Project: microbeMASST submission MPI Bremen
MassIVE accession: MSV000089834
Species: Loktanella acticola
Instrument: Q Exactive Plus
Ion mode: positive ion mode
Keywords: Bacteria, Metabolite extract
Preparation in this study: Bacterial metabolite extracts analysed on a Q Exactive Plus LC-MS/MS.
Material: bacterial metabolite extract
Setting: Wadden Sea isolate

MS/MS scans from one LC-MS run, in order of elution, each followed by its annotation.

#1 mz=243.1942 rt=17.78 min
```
67.0546 : 8 (C5H7+)
67.8985 : 10
69.0701 : 9 (C5H9+)
81.0702 : 54 (C6H9+)
83.0858 : 67 (C6H11+)
95.0856 : 100 (C7H11+)
97.1012 : 63 (C7H13+)
107.0854 : 10 (C8H11+)
109.1010 : 81 (C8H13+)
123.1164 : 48 (C9H15+)
147.1163 : 8 (C11H15+ (C3H12O3 lost))
179.1784 : 31 (C13H23+ (CH2O2 + H2O lost))
189.1626 : 39 (C14H21+ (3 H2O lost))
243.1946 : 48 (C14H27O3+ (precursor))
```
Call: Likely formula C14H26O3 ([M+H]+, ion C14H27O3+). Class: Fatty Acyls.
Chance of each structure for C14H26O3 [M+H]+: 13-keto myristic acid, CC(=O)CCCCCCCCCCCC(=O)O, p=0.12; other, p=0.88

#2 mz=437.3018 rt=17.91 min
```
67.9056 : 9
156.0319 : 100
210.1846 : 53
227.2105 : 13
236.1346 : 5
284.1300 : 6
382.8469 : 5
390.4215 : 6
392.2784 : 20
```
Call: No annotation.

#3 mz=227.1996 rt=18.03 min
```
69.0703 : 46 (C5H9+)
83.0858 : 23 (C6H11+)
85.0649 : 15 (C5H9O+)
95.0856 : 58 (C7H11+)
97.1012 : 15 (C7H13+)
107.0854 : 22 (C8H11+)
109.1011 : 57 (C8H13+)
121.1009 : 39 (C9H13+)
123.1165 : 31 (C9H15+)
135.1161 : 41
149.1318 : 54 (C11H17+ (C3H10O2 lost))
151.1475 : 100 (C11H19+ (C3H8O2 lost))
186.1846 : 20
191.1787 : 50 (C14H23+ (2 H2O lost))
```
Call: Likely formula C14H26O2 ([M+H]+, ion C14H27O2+).

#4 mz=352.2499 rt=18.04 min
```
57.0705 : 7 (C4H9+)
67.0024 : 7 (H3O4+)
81.0701 : 9 (C6H9+)
95.0856 : 10 (C7H11+)
109.1010 : 10 (C8H13+)
123.1164 : 4 (C9H15+)
124.0060 : 49 (C2H6NO3S+)
252.2679 : 11 (C17H34N+ (H4O4S lost))
334.2396 : 100 (C17H36NO3S+ (H2O lost))
```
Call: Ion formula C17H38NO4S+; adduct and structure open. Class: Organic sulfonic acids and derivatives.

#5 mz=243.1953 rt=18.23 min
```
57.0707 : 48 (C4H9+)
69.0705 : 19 (C5H9+)
81.0705 : 15 (C6H9+)
83.0859 : 13 (C6H11+)
85.0653 : 100 (C5H9O+)
95.0860 : 25 (C7H11+)
97.1017 : 20 (C7H13+)
107.0857 : 22 (C8H11+)
109.1015 : 25 (C8H13+)
123.1170 : 20 (C9H15+)
179.1797 : 15 (C13H23+ (CH2O2 + H2O lost))
189.1636 : 31 (C14H21+ (3 H2O lost))
197.1901 : 14 (C13H25O+ (CH2O2 lost))
243.1963 : 15 (C14H27O3+ (precursor))
```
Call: Likely formula C14H26O3 ([M+H]+, ion C14H27O3+). Class: Fatty Acyls.
Chance of each structure for C14H26O3 [M+H]+: 10-keto myristic acid, CCCCC(=O)CCCCCCCCC(=O)O, p=0.16; other, p=0.84

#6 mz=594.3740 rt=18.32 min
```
81.0701 : 10 (C6H9+)
95.0856 : 13 (C7H11+)
109.1010 : 25 (C8H13+)
124.0061 : 24
126.0018 : 21
184.0726 : 27 (C5H15NO4P+)
334.2396 : 35
335.2426 : 58 (C17H35O6+)
336.2376 : 100 (C16H34NO6+)
352.2498 : 10
353.2542 : 27
354.2493 : 46
453.3557 : 38 (C27H49O5+)
558.4382 : 24
```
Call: Ion formula C29H57NO9P+; adduct and structure open.

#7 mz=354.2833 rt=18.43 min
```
59.0496 : 25 (C3H7O+)
87.0444 : 10 (C4H7O2+)
103.0753 : 100 (C5H11O2+)
117.0908 : 4 (C6H13O2+)
119.0702 : 5 (C5H11O3+)
308.8980 : 6
```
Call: Likely formula C17H36O6 ([M+NH4]+, ion C17H40NO6+).
Chance of each structure for C17H36O6 [M+NH4]+: CCCCOCCOCCOCOCCOCCOCCCC, p=0.25; other, p=0.75

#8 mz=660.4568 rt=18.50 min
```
57.0705 : 15 (C4H9+)
67.0546 : 13 (C5H7+)
69.0704 : 18 (C5H9+)
81.0703 : 14 (C6H9+)
83.0858 : 15 (C6H11+)
95.0857 : 17 (C7H11+)
97.1011 : 14 (C7H13+)
109.1014 : 23 (C8H13+)
121.1008 : 28 (C9H13+)
123.1166 : 14 (C9H15+)
135.1166 : 16 (C10H15+)
149.1320 : 22 (C11H17+)
184.0725 : 45 (C5H15NO4P+)
519.4400 : 100 (C33H59O4+)
```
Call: Ion formula C35H67NO8P+; adduct and structure open.

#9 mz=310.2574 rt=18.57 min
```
59.0496 : 45 (C3H7O+)
87.0441 : 12 (C4H7O2+)
103.0753 : 100 (C5H11O2+)
131.1065 : 15 (C7H15O2+)
149.0229 : 8
```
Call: Likely formula C15H32O5 ([M+NH4]+, ion C15H36NO5+). Class: Organooxygen compounds.
Chance of each structure for C15H32O5 [M+NH4]+: CCCCOCCOCCOCOCCOCCCC (in silico), p=0.19; other, p=0.81

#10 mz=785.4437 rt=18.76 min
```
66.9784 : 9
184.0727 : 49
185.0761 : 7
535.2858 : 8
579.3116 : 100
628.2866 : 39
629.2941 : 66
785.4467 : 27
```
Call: No annotation.

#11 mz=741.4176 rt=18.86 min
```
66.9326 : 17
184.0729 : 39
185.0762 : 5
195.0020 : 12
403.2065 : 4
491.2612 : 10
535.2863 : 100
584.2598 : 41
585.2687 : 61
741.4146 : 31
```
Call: Unknown.

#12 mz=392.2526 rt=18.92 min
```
57.0704 : 43 (C4H9+)
207.1117 : 12 (C11H15N2O2+)
224.1376 : 7
308.1955 : 100 (C16H26N3O3+ (C5H8O lost))
374.2424 : 42 (C21H32N3O3+ (H2O lost))
392.2493 : 8 (C21H34N3O4+ (precursor))
```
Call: Tentative composition C21H34N3O4+.
